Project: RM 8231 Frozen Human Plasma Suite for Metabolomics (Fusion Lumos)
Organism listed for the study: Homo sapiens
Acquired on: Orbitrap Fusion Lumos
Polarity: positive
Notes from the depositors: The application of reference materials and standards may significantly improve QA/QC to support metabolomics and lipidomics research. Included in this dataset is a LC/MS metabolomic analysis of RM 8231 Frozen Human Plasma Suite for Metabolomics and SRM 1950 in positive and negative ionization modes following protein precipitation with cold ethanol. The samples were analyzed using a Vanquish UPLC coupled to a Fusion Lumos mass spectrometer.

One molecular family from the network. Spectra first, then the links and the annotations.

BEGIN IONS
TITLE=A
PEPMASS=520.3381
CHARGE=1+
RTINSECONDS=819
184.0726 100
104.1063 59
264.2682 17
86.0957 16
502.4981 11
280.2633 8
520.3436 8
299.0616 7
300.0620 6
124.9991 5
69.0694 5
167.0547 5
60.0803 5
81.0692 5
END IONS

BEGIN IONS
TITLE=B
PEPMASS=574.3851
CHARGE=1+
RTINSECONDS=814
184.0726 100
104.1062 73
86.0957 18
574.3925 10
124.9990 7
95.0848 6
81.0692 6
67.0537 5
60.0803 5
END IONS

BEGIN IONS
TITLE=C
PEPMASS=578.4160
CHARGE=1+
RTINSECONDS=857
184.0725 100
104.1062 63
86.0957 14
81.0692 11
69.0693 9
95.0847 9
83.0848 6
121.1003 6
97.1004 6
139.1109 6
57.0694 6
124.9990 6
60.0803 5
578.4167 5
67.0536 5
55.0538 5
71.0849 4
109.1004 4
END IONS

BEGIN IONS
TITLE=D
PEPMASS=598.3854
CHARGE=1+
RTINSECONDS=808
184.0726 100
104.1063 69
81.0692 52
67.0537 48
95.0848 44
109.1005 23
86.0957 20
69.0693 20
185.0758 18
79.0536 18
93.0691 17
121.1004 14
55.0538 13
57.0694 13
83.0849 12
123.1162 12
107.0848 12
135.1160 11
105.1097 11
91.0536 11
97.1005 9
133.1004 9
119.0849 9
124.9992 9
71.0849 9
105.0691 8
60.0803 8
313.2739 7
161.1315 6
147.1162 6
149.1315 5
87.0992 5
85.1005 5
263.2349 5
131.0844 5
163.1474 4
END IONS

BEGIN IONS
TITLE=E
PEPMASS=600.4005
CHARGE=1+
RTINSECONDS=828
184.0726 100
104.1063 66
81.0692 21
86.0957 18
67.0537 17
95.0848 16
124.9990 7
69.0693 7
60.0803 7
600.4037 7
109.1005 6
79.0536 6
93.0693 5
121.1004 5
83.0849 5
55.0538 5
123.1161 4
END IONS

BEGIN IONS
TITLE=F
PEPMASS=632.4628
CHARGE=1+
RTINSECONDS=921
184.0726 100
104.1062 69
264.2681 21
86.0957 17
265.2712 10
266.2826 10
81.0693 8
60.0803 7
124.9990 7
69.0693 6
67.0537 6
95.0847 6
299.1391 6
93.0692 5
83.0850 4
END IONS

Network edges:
E - B: 26.0154 (+C2H2)
C - B: 4.0309 (+H4)
F - B: 58.0777 (+C4H10)
B - A: 54.0469 (+C4H6)
E - D: 2.0151 (+H2)

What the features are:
B: Level 3: LPC 22:3 | C30H56NO7P | [M+H]+.
E: Level 3: LPC 24:4 | C32H58NO7P | [M+H]+.
C: Fragments are those of a lysophosphatidylcholine. Mass fits LPC 22:1, C30H60NO7P, as [M+H]+.
F: C34H67NO7P+ fits the precursor and fragments; [M+H]+ of C34H66NO7P. Structure not assigned.
A: [M+H]+ of LPC 18:2, C26H50NO7P (rule-based lipid annotation).
D: Fragments are those of a lysophosphatidylcholine. Mass fits LPC 24:5, C32H56NO7P, as [M+H]+. Double-bond position and branching are not determined.
